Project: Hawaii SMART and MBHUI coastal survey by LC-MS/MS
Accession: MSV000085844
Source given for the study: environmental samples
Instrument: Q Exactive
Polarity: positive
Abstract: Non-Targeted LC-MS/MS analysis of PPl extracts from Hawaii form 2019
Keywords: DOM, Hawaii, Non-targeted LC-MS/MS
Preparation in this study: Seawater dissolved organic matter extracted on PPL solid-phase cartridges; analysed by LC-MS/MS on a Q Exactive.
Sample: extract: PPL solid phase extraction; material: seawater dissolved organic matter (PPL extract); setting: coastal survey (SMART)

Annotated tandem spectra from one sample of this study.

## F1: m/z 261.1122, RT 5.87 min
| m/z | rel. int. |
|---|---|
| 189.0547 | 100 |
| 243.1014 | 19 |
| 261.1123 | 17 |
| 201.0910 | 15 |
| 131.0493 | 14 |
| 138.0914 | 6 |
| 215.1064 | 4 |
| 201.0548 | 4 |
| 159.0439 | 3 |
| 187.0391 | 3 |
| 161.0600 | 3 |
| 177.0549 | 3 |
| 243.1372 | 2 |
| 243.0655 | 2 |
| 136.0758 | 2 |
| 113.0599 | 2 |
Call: The ion is C15H17O4+. Likely class: Coumarins and derivatives.
Peak formulas, by exact mass: m/z 261.1123 C15H17O4+ (precursor); m/z 243.1014 C15H15O3+ (H2O lost); m/z 201.0910 C13H13O2+ (C2H4O2 lost); m/z 189.0547 C11H9O3+ (C4H8O lost); m/z 131.0493 C9H7O+

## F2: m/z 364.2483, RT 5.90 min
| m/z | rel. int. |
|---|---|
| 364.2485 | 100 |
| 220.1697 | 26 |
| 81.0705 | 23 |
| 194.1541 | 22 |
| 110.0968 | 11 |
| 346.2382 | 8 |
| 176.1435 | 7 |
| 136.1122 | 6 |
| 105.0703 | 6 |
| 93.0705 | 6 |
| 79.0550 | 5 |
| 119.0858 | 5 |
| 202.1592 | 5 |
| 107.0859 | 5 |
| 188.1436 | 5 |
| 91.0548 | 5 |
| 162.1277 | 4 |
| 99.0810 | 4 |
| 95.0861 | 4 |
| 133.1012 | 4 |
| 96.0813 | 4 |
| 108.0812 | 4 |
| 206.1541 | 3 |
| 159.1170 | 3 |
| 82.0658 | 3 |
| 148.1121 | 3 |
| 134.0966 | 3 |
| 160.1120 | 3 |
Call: The ion is C21H34NO4+.
Peak formulas, by exact mass: m/z 364.2485 C21H34NO4+ (precursor); m/z 346.2382 C21H32NO3+ (H2O lost); m/z 220.1697 C14H22NO+; m/z 206.1541 C13H20NO+; m/z 202.1592 C14H20N+; m/z 194.1541 C12H20NO+; m/z 188.1436 C13H18N+; m/z 176.1435 C12H18N+; m/z 162.1277 C11H16N+; m/z 160.1120 C11H14N+; m/z 159.1170 C12H15+; m/z 148.1121 C10H14N+; m/z 136.1122 C9H14N+; m/z 134.0966 C9H12N+; m/z 133.1012 C10H13+; m/z 119.0858 C9H11+; m/z 110.0968 C7H12N+; m/z 108.0812 C7H10N+; m/z 107.0859 C8H11+; m/z 105.0703 C8H9+; m/z 99.0810 C6H11O+; m/z 96.0813 C6H10N+; m/z 95.0861 C7H11+; m/z 93.0705 C7H9+; m/z 91.0548 C7H7+; m/z 82.0658 C5H8N+; m/z 81.0705 C6H9+; m/z 79.0550 C6H7+

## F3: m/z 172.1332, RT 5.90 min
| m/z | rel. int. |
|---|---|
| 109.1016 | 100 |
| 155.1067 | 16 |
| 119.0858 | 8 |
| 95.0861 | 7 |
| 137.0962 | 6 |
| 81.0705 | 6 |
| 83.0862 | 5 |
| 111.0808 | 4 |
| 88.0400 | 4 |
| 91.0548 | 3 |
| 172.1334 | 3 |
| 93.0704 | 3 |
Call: The ion is C9H18NO2+.
Peak formulas, by exact mass: m/z 172.1334 C9H18NO2+ (precursor); m/z 155.1067 C9H15O2+ (NH3 lost); m/z 137.0962 C9H13O+ (H2O + NH3 lost); m/z 119.0858 C9H11+ (2 H2O + NH3 lost); m/z 111.0808 C7H11O+ (C2H7NO lost); m/z 109.1016 C8H13+ (CH5NO2 lost); m/z 95.0861 C7H11+ (C2H7NO2 lost); m/z 83.0862 C6H11+ (C3H7NO2 lost); m/z 81.0705 C6H9+ (C3H9NO2 lost)

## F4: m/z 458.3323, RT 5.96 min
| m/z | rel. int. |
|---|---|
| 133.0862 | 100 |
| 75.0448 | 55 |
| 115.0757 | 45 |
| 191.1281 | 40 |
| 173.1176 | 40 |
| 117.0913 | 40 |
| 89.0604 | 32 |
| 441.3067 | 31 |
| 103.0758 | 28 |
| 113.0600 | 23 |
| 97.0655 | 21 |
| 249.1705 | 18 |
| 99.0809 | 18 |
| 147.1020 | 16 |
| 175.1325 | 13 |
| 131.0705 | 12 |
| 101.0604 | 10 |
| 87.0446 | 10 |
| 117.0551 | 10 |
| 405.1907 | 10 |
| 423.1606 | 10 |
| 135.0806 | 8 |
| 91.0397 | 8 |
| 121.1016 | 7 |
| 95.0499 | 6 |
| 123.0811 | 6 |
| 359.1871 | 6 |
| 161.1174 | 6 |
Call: Likely formula C21H44O9 ([M+NH4]+, ion C21H48NO9+).
Peak formulas, by exact mass: m/z 441.3067 C21H45O9+ (NH3 lost); m/z 249.1705 C12H25O5+; m/z 191.1281 C9H19O4+; m/z 175.1325 C9H19O3+; m/z 173.1176 C9H17O3+; m/z 161.1174 C8H17O3+; m/z 147.1020 C7H15O3+; m/z 135.0806 C9H11O+; m/z 133.0862 C6H13O3+; m/z 131.0705 C6H11O3+; m/z 123.0811 C8H11O+; m/z 121.1016 C9H13+; m/z 117.0913 C6H13O2+; m/z 117.0551 C5H9O3+; m/z 115.0757 C6H11O2+; m/z 113.0600 C6H9O2+; m/z 103.0758 C5H11O2+; m/z 101.0604 C5H9O2+; m/z 99.0809 C6H11O+; m/z 97.0655 C6H9O+; m/z 95.0499 C6H7O+; m/z 91.0397 C3H7O3+; m/z 89.0604 C4H9O2+; m/z 87.0446 C4H7O2+; m/z 75.0448 C3H7O2+

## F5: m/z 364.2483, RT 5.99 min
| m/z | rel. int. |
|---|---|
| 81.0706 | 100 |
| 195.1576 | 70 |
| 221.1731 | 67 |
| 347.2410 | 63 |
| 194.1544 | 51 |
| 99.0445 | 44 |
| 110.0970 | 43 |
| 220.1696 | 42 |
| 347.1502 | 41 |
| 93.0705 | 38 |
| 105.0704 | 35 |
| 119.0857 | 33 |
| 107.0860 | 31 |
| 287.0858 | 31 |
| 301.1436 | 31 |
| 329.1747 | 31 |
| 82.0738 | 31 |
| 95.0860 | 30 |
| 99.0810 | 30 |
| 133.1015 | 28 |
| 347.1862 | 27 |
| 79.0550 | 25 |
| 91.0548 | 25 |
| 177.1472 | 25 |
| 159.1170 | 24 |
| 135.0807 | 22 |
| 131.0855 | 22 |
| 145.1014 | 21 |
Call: The ion is C21H34NO4+.
Peak formulas, by exact mass: m/z 220.1696 C14H22NO+; m/z 194.1544 C12H20NO+; m/z 159.1170 C12H15+; m/z 145.1014 C11H13+; m/z 135.0807 C9H11O+; m/z 133.1015 C10H13+; m/z 131.0855 C10H11+; m/z 119.0857 C9H11+; m/z 107.0860 C8H11+; m/z 105.0704 C8H9+; m/z 99.0810 C6H11O+; m/z 99.0445 C5H7O2+; m/z 95.0860 C7H11+; m/z 93.0705 C7H9+; m/z 91.0548 C7H7+; m/z 81.0706 C6H9+; m/z 79.0550 C6H7+

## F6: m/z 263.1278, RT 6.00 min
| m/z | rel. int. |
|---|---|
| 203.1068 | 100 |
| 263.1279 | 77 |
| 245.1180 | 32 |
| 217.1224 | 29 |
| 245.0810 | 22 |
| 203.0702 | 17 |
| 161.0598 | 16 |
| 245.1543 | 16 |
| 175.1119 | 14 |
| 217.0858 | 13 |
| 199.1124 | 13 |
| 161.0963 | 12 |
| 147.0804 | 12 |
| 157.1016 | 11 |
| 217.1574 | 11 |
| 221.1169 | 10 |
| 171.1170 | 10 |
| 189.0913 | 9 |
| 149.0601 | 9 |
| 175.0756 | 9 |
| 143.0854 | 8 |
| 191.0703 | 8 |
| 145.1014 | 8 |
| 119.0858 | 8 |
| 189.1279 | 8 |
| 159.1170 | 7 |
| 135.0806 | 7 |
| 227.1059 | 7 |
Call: The ion is C15H19O4+.
Peak formulas, by exact mass: m/z 263.1279 C15H19O4+ (precursor); m/z 245.1180 C15H17O3+ (H2O lost); m/z 221.1169 C13H17O3+ (C2H2O lost); m/z 217.1224 C14H17O2+ (CH2O2 lost); m/z 217.0858 C13H13O3+ (C2H6O lost); m/z 203.1068 C13H15O2+ (C2H4O2 lost); m/z 203.0702 C12H11O3+ (C3H8O lost); m/z 199.1124 C14H15O+ (CH2O2 + H2O lost); m/z 191.0703 C11H11O3+ (C4H8O lost); m/z 189.1279 C13H17O+ (C2H2O3 lost); m/z 189.0913 C12H13O2+ (C3H6O2 lost); m/z 175.1119 C12H15O+ (C3H4O3 lost); m/z 175.0756 C11H11O2+ (C4H8O2 lost); m/z 171.1170 C13H15+ (C2H4O4 lost); m/z 161.0963 C11H13O+; m/z 161.0598 C10H9O2+; m/z 159.1170 C12H15+; m/z 157.1016 C12H13+; m/z 149.0601 C9H9O2+; m/z 147.0804 C10H11O+; m/z 145.1014 C11H13+; m/z 143.0854 C11H11+; m/z 135.0806 C9H11O+; m/z 119.0858 C9H11+

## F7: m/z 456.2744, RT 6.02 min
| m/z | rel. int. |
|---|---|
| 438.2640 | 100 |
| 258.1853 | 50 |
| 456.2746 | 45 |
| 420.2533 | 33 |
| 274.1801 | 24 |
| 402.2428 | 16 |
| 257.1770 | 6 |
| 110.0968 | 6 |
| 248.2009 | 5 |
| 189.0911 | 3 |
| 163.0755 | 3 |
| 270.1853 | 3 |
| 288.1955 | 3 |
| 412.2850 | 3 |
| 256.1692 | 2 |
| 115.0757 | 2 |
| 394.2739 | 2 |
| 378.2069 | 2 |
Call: The ion is C27H38NO5+.
Peak formulas, by exact mass: m/z 456.2746 C27H38NO5+ (precursor); m/z 438.2640 C27H36NO4+ (H2O lost); m/z 420.2533 C27H34NO3+ (2 H2O lost); m/z 402.2428 C27H32NO2+ (3 H2O lost); m/z 274.1801 C17H24NO2+; m/z 258.1853 C17H24NO+; m/z 248.2009 C16H26NO+; m/z 110.0968 C7H12N+

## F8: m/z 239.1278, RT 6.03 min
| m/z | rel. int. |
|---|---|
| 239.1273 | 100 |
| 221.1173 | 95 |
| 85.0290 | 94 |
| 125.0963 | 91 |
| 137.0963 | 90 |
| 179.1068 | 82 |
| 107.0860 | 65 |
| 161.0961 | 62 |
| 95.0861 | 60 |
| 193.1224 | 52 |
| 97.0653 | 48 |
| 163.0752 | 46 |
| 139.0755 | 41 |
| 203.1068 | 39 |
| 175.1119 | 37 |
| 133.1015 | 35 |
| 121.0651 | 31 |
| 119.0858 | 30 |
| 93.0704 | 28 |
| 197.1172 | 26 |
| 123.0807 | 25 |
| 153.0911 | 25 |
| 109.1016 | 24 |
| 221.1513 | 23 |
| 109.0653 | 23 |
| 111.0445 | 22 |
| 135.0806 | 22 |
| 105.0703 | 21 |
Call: Likely formula C13H18O4 ([M+H]+, ion C13H19O4+).
Peak formulas, by exact mass: m/z 239.1273 C13H19O4+ (precursor); m/z 221.1173 C13H17O3+ (H2O lost); m/z 203.1068 C13H15O2+ (2 H2O lost); m/z 197.1172 C11H17O3+ (C2H2O lost); m/z 193.1224 C12H17O2+ (CH2O2 lost); m/z 179.1068 C11H15O2+ (C2H4O2 lost); m/z 175.1119 C12H15O+ (CH2O2 + H2O lost); m/z 163.0752 C10H11O2+ (C3H8O2 lost); m/z 161.0961 C11H13O+ (C2H6O3 lost); m/z 153.0911 C9H13O2+ (C4H6O2 lost); m/z 139.0755 C8H11O2+; m/z 137.0963 C9H13O+; m/z 135.0806 C9H11O+; m/z 133.1015 C10H13+; m/z 125.0963 C8H13O+; m/z 123.0807 C8H11O+; m/z 121.0651 C8H9O+; m/z 119.0858 C9H11+; m/z 111.0445 C6H7O2+; m/z 109.1016 C8H13+; m/z 109.0653 C7H9O+; m/z 107.0860 C8H11+; m/z 105.0703 C8H9+; m/z 97.0653 C6H9O+; m/z 95.0861 C7H11+; m/z 93.0704 C7H9+; m/z 85.0290 C4H5O2+

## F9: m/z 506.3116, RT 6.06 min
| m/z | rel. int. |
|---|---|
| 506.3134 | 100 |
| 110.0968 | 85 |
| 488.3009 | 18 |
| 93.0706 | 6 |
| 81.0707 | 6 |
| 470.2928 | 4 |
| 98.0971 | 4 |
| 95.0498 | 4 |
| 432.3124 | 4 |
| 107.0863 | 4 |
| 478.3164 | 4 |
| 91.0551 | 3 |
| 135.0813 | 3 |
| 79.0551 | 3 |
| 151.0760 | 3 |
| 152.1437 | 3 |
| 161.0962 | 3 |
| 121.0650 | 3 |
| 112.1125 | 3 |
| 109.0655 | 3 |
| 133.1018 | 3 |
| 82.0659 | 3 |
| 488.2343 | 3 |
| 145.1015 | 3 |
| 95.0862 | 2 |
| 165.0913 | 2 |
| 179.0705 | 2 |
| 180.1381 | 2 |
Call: Tentative composition C28H44NO7+.
Peak formulas, by exact mass: m/z 506.3134 C28H44NO7+ (precursor); m/z 488.3009 C28H42NO6+ (H2O lost); m/z 478.3164 C27H44NO6+ (CO lost); m/z 432.3124 C26H42NO4+ (C2H2O3 lost); m/z 110.0968 C7H12N+; m/z 107.0863 C8H11+; m/z 98.0971 C6H12N+; m/z 95.0498 C6H7O+; m/z 93.0706 C7H9+; m/z 91.0551 C7H7+; m/z 81.0707 C6H9+

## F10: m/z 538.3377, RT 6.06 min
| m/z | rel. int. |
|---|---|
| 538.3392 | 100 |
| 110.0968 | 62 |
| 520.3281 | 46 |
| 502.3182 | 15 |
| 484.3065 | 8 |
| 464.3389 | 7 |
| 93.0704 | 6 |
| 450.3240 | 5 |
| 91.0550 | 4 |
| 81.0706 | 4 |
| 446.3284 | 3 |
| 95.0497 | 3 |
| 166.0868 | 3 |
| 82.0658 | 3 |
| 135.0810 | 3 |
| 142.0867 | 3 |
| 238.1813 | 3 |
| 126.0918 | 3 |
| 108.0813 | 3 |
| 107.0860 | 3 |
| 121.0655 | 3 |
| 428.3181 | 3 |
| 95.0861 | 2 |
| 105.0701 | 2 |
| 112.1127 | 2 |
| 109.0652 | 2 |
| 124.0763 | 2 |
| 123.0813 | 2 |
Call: The ion is C29H48NO8+.
Peak formulas, by exact mass: m/z 538.3392 C29H48NO8+ (precursor); m/z 520.3281 C29H46NO7+ (H2O lost); m/z 502.3182 C29H44NO6+ (2 H2O lost); m/z 484.3065 C29H42NO5+ (3 H2O lost); m/z 464.3389 C27H46NO5+ (C2H2O3 lost); m/z 446.3284 C27H44NO4+ (C2H4O4 lost); m/z 428.3181 C27H42NO3+; m/z 238.1813 C14H24NO2+; m/z 166.0868 C9H12NO2+; m/z 142.0867 C7H12NO2+; m/z 135.0810 C9H11O+; m/z 126.0918 C7H12NO+; m/z 121.0655 C8H9O+; m/z 110.0968 C7H12N+; m/z 108.0813 C7H10N+; m/z 107.0860 C8H11+; m/z 95.0861 C7H11+; m/z 95.0497 C6H7O+; m/z 93.0704 C7H9+; m/z 91.0550 C7H7+; m/z 82.0658 C5H8N+; m/z 81.0706 C6H9+

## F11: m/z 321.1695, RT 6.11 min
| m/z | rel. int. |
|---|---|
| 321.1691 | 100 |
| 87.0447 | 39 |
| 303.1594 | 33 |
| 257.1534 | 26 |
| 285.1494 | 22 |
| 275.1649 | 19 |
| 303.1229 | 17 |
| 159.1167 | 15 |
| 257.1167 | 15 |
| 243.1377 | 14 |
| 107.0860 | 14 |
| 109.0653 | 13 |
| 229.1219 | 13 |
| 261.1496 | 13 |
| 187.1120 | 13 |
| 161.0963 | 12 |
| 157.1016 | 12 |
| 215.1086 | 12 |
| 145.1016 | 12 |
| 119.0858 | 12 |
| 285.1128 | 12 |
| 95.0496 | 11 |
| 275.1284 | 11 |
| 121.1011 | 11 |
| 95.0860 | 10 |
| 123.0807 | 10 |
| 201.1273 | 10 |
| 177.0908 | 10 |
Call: Likely formula C18H24O5 ([M+H]+, ion C18H25O5+).
Peak formulas, by exact mass: m/z 321.1691 C18H25O5+ (precursor); m/z 303.1594 C18H23O4+ (H2O lost); m/z 285.1494 C18H21O3+ (2 H2O lost); m/z 275.1649 C17H23O3+ (CH2O2 lost); m/z 275.1284 C16H19O4+ (C2H6O lost); m/z 261.1496 C16H21O3+ (C2H4O2 lost); m/z 257.1534 C17H21O2+ (CH2O2 + H2O lost); m/z 243.1377 C16H19O2+ (C2H6O3 lost); m/z 229.1219 C15H17O2+ (C3H8O3 lost); m/z 201.1273 C14H17O+; m/z 187.1120 C13H15O+; m/z 177.0908 C11H13O2+; m/z 161.0963 C11H13O+; m/z 159.1167 C12H15+; m/z 157.1016 C12H13+; m/z 145.1016 C11H13+; m/z 123.0807 C8H11O+; m/z 121.1011 C9H13+; m/z 119.0858 C9H11+; m/z 109.0653 C7H9O+; m/z 107.0860 C8H11+; m/z 95.0860 C7H11+; m/z 95.0496 C6H7O+; m/z 87.0447 C4H7O2+

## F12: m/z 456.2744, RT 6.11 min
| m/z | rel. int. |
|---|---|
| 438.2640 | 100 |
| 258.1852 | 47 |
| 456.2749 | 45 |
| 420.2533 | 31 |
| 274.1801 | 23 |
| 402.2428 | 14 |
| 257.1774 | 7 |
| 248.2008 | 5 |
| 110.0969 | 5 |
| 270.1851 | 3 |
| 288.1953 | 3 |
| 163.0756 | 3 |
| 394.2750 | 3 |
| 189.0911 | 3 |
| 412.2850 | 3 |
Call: The ion is C27H38NO5+.
Peak formulas, by exact mass: m/z 456.2749 C27H38NO5+ (precursor); m/z 438.2640 C27H36NO4+ (H2O lost); m/z 420.2533 C27H34NO3+ (2 H2O lost); m/z 402.2428 C27H32NO2+ (3 H2O lost); m/z 274.1801 C17H24NO2+; m/z 258.1852 C17H24NO+; m/z 248.2008 C16H26NO+; m/z 110.0969 C7H12N+

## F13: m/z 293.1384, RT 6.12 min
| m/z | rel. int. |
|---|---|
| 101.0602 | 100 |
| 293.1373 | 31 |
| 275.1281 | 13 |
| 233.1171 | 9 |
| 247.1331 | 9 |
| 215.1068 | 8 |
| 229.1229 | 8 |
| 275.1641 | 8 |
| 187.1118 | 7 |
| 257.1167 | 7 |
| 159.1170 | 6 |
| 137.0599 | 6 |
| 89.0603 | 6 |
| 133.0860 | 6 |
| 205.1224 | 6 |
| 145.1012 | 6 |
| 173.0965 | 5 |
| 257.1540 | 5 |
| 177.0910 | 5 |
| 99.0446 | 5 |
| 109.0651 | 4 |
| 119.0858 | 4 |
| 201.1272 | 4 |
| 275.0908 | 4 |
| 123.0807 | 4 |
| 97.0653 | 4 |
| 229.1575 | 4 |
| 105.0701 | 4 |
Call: The ion is C16H21O5+.
Peak formulas, by exact mass: m/z 293.1373 C16H21O5+ (precursor); m/z 275.1281 C16H19O4+ (H2O lost); m/z 247.1331 C15H19O3+ (CH2O2 lost); m/z 233.1171 C14H17O3+ (C2H4O2 lost); m/z 229.1229 C15H17O2+ (CH2O2 + H2O lost); m/z 215.1068 C14H15O2+ (C2H6O3 lost); m/z 205.1224 C13H17O2+ (C3H4O3 lost); m/z 201.1272 C14H17O+ (C2H4O4 lost); m/z 187.1118 C13H15O+; m/z 177.0910 C11H13O2+; m/z 173.0965 C12H13O+; m/z 159.1170 C12H15+; m/z 145.1012 C11H13+; m/z 137.0599 C8H9O2+; m/z 133.0860 C6H13O3+; m/z 123.0807 C8H11O+; m/z 119.0858 C9H11+; m/z 109.0651 C7H9O+; m/z 101.0602 C5H9O2+; m/z 99.0446 C5H7O2+; m/z 89.0603 C4H9O2+

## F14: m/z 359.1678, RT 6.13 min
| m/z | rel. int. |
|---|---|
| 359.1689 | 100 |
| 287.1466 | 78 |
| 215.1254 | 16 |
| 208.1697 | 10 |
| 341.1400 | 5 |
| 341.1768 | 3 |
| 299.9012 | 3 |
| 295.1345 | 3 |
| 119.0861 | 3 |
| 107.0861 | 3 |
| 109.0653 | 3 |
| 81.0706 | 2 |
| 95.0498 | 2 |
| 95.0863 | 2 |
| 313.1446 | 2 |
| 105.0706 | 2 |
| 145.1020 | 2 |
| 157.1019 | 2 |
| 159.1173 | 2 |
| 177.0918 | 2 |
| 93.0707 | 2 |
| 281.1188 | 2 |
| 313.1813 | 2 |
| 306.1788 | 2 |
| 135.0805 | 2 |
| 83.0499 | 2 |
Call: Likely formula C15H28O8 ([M+Na]+, ion C15H28NaO8+).
Peak formulas, by exact mass: m/z 359.1689 C15H28NaO8+ (precursor); m/z 287.1466 C12H24NaO6+ (C3H4O2 lost); m/z 215.1254 C9H20NaO4+
Possible structures for C15H28O8 [M+Na]+ (probability): 12% C=COCCOCCOCCOCCOCCOCCC(=O)O; 88% other

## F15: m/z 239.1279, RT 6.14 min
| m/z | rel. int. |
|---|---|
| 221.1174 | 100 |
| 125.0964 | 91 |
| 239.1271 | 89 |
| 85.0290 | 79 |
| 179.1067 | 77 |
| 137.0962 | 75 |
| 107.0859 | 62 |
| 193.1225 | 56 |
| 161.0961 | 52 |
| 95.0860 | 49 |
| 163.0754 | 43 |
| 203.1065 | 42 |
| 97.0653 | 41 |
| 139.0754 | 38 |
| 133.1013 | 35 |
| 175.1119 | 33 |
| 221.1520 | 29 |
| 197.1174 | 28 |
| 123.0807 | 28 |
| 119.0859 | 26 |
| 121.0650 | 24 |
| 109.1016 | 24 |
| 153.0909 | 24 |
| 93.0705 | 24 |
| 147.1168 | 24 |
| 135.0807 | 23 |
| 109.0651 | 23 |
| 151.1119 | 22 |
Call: Likely formula C13H18O4 ([M+H]+, ion C13H19O4+).
Peak formulas, by exact mass: m/z 239.1271 C13H19O4+ (precursor); m/z 221.1174 C13H17O3+ (H2O lost); m/z 203.1065 C13H15O2+ (2 H2O lost); m/z 197.1174 C11H17O3+ (C2H2O lost); m/z 193.1225 C12H17O2+ (CH2O2 lost); m/z 179.1067 C11H15O2+ (C2H4O2 lost); m/z 175.1119 C12H15O+ (CH2O2 + H2O lost); m/z 163.0754 C10H11O2+ (C3H8O2 lost); m/z 161.0961 C11H13O+ (C2H6O3 lost); m/z 153.0909 C9H13O2+ (C4H6O2 lost); m/z 151.1119 C10H15O+ (C3H4O3 lost); m/z 147.1168 C11H15+ (C2H4O4 lost); m/z 139.0754 C8H11O2+; m/z 137.0962 C9H13O+; m/z 135.0807 C9H11O+; m/z 133.1013 C10H13+; m/z 125.0964 C8H13O+; m/z 123.0807 C8H11O+; m/z 121.0650 C8H9O+; m/z 119.0859 C9H11+; m/z 109.1016 C8H13+; m/z 109.0651 C7H9O+; m/z 107.0859 C8H11+; m/z 97.0653 C6H9O+; m/z 95.0860 C7H11+; m/z 93.0705 C7H9+; m/z 85.0290 C4H5O2+

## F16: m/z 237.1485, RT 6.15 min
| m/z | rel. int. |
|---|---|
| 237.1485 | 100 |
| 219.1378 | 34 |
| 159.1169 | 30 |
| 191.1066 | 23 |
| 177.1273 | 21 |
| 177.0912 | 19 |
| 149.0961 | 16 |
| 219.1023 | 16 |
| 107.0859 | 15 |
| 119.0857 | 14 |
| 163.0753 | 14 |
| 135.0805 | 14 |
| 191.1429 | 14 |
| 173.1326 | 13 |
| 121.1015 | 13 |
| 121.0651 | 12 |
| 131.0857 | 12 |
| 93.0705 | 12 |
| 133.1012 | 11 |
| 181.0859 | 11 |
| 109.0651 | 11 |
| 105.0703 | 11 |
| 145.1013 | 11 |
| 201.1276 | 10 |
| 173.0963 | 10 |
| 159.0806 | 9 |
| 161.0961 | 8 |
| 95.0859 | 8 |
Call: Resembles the [M+H]+ spectrum of parthenolide (C=C1C(=O)OC2C1CCC(C)=CCCC1(C)OC21, m/z 249.1485); the precursor differs by -C. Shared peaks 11, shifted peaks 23. Likely C14H20O3, observed as [M+H]+. Treat the relationship as a lead only.
Peak formulas, by exact mass: m/z 237.1485 C14H21O3+ (precursor); m/z 219.1378 C14H19O2+ (H2O lost); m/z 201.1276 C14H17O+ (2 H2O lost); m/z 191.1429 C13H19O+ (CH2O2 lost); m/z 191.1066 C12H15O2+ (C2H6O lost); m/z 177.1273 C12H17O+ (C2H4O2 lost); m/z 177.0912 C11H13O2+ (C3H8O lost); m/z 173.1326 C13H17+ (CH2O2 + H2O lost); m/z 173.0963 C12H13O+ (C2H8O2 lost); m/z 163.0753 C10H11O2+ (C4H10O lost); m/z 161.0961 C11H13O+ (C3H8O2 lost); m/z 159.1169 C12H15+ (C2H6O3 lost); m/z 159.0806 C11H11O+ (C3H10O2 lost); m/z 149.0961 C10H13O+ (C4H8O2 lost); m/z 145.1013 C11H13+ (C3H8O3 lost); m/z 135.0805 C9H11O+; m/z 133.1012 C10H13+; m/z 131.0857 C10H11+; m/z 121.1015 C9H13+; m/z 121.0651 C8H9O+; m/z 119.0857 C9H11+; m/z 109.0651 C7H9O+; m/z 107.0859 C8H11+; m/z 105.0703 C8H9+; m/z 95.0859 C7H11+; m/z 93.0705 C7H9+

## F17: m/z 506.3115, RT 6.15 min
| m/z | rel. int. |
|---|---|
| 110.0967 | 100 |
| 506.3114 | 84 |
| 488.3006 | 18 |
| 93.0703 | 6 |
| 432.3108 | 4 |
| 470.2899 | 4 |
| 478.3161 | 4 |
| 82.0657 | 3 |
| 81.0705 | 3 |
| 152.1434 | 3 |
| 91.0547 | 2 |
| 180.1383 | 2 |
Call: Tentative composition C28H44NO7+.
Peak formulas, by exact mass: m/z 506.3114 C28H44NO7+ (precursor); m/z 488.3006 C28H42NO6+ (H2O lost); m/z 432.3108 C26H42NO4+ (C2H2O3 lost); m/z 110.0967 C7H12N+; m/z 93.0703 C7H9+

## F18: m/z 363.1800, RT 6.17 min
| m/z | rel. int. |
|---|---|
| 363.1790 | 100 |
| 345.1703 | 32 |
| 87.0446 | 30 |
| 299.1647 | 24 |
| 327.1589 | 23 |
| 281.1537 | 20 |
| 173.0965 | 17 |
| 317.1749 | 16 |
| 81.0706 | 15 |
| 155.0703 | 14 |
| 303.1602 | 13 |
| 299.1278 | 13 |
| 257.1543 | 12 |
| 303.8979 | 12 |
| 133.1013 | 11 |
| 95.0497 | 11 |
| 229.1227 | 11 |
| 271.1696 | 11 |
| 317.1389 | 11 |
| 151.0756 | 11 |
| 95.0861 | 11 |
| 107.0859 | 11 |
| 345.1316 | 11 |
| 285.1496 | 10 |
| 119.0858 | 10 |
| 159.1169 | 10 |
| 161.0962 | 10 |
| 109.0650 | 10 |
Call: Likely formula C20H26O6 ([M+H]+, ion C20H27O6+).
Peak formulas, by exact mass: m/z 363.1790 C20H27O6+ (precursor); m/z 345.1703 C20H25O5+ (H2O lost); m/z 327.1589 C20H23O4+ (2 H2O lost); m/z 317.1749 C19H25O4+ (CH2O2 lost); m/z 317.1389 C18H21O5+ (C2H6O lost); m/z 303.1602 C18H23O4+ (C2H4O2 lost); m/z 299.1647 C19H23O3+ (CH2O2 + H2O lost); m/z 299.1278 C18H19O4+ (C2H8O2 lost); m/z 285.1496 C18H21O3+ (C2H6O3 lost); m/z 281.1537 C19H21O2+ (CH6O4 lost); m/z 271.1696 C18H23O2+ (C2H4O4 lost); m/z 257.1543 C17H21O2+; m/z 229.1227 C15H17O2+; m/z 173.0965 C12H13O+; m/z 161.0962 C11H13O+; m/z 159.1169 C12H15+; m/z 155.0703 C8H11O3+; m/z 151.0756 C9H11O2+; m/z 133.1013 C10H13+; m/z 119.0858 C9H11+; m/z 109.0650 C7H9O+; m/z 107.0859 C8H11+; m/z 95.0861 C7H11+; m/z 95.0497 C6H7O+; m/z 87.0446 C4H7O2+; m/z 81.0706 C6H9+

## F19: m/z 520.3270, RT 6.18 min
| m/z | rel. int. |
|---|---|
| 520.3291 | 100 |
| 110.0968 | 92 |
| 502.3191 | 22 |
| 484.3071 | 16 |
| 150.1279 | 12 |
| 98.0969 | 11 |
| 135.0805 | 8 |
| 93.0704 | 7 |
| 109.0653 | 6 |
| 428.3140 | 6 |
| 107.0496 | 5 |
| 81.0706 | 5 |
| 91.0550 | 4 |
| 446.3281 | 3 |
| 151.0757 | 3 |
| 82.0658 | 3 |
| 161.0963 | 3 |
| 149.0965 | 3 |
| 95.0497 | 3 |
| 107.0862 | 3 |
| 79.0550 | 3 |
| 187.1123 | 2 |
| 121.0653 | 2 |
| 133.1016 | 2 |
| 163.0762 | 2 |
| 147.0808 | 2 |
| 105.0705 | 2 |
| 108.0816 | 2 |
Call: The ion is C29H46NO7+.
Peak formulas, by exact mass: m/z 520.3291 C29H46NO7+ (precursor); m/z 484.3071 C29H42NO5+ (2 H2O lost); m/z 150.1279 C10H16N+; m/z 135.0805 C9H11O+; m/z 110.0968 C7H12N+; m/z 109.0653 C7H9O+; m/z 107.0496 C7H7O+; m/z 98.0969 C6H12N+; m/z 93.0704 C7H9+; m/z 91.0550 C7H7+; m/z 81.0706 C6H9+

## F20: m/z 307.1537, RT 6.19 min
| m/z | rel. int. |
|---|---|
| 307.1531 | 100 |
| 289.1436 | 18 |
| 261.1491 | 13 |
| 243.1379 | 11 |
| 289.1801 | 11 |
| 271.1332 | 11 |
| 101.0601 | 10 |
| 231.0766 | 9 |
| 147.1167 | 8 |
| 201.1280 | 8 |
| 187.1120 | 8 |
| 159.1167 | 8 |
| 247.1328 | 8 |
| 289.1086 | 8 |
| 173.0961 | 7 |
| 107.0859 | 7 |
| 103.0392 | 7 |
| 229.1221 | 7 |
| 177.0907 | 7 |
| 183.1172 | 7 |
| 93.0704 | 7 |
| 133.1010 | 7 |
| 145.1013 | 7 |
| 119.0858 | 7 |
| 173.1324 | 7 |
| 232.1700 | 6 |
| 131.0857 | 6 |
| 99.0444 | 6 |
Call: Likely formula C17H22O5 ([M+H]+, ion C17H23O5+).
Peak formulas, by exact mass: m/z 307.1531 C17H23O5+ (precursor); m/z 289.1436 C17H21O4+ (H2O lost); m/z 271.1332 C17H19O3+ (2 H2O lost); m/z 261.1491 C16H21O3+ (CH2O2 lost); m/z 247.1328 C15H19O3+ (C2H4O2 lost); m/z 243.1379 C16H19O2+ (CH2O2 + H2O lost); m/z 229.1221 C15H17O2+ (C2H6O3 lost); m/z 201.1280 C14H17O+; m/z 187.1120 C13H15O+; m/z 183.1172 C14H15+; m/z 177.0907 C11H13O2+; m/z 173.1324 C13H17+; m/z 173.0961 C12H13O+; m/z 159.1167 C12H15+; m/z 147.1167 C11H15+; m/z 145.1013 C11H13+; m/z 133.1010 C10H13+; m/z 131.0857 C10H11+; m/z 119.0858 C9H11+; m/z 107.0859 C8H11+; m/z 103.0392 C4H7O3+; m/z 101.0601 C5H9O2+; m/z 99.0444 C5H7O2+; m/z 93.0704 C7H9+

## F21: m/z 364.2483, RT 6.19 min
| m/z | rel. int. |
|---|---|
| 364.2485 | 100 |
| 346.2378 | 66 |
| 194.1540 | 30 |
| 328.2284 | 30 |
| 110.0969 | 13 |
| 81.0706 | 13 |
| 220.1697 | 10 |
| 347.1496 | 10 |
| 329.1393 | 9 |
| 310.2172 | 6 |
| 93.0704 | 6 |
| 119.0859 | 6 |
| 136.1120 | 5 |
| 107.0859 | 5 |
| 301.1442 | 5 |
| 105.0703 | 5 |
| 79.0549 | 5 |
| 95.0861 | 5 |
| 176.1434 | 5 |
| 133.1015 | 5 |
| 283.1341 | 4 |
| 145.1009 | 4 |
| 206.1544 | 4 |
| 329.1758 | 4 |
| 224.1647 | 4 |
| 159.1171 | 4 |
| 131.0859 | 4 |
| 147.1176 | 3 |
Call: The ion is C21H34NO4+.
Peak formulas, by exact mass: m/z 364.2485 C21H34NO4+ (precursor); m/z 346.2378 C21H32NO3+ (H2O lost); m/z 328.2284 C21H30NO2+ (2 H2O lost); m/z 310.2172 C21H28NO+ (3 H2O lost); m/z 224.1647 C13H22NO2+; m/z 220.1697 C14H22NO+; m/z 206.1544 C13H20NO+; m/z 194.1540 C12H20NO+; m/z 176.1434 C12H18N+; m/z 159.1171 C12H15+; m/z 147.1176 C11H15+; m/z 145.1009 C11H13+; m/z 136.1120 C9H14N+; m/z 133.1015 C10H13+; m/z 131.0859 C10H11+; m/z 119.0859 C9H11+; m/z 110.0969 C7H12N+; m/z 107.0859 C8H11+; m/z 105.0703 C8H9+; m/z 95.0861 C7H11+; m/z 93.0704 C7H9+; m/z 81.0706 C6H9+; m/z 79.0549 C6H7+

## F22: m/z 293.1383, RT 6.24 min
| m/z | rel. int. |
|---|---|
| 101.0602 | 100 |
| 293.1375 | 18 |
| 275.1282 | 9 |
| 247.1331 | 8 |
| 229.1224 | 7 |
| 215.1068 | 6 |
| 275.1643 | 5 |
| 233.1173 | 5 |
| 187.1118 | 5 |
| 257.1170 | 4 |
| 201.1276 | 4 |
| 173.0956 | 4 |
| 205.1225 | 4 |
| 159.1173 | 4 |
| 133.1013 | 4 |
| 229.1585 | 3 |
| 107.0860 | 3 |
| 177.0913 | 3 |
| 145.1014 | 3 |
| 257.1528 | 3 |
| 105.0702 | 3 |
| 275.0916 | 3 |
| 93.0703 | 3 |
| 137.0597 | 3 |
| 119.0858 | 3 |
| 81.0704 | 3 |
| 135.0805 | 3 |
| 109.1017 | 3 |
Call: The ion is C16H21O5+.
Peak formulas, by exact mass: m/z 293.1375 C16H21O5+ (precursor); m/z 275.1282 C16H19O4+ (H2O lost); m/z 257.1170 C16H17O3+ (2 H2O lost); m/z 247.1331 C15H19O3+ (CH2O2 lost); m/z 233.1173 C14H17O3+ (C2H4O2 lost); m/z 229.1224 C15H17O2+ (CH2O2 + H2O lost); m/z 215.1068 C14H15O2+ (C2H6O3 lost); m/z 187.1118 C13H15O+; m/z 101.0602 C5H9O2+
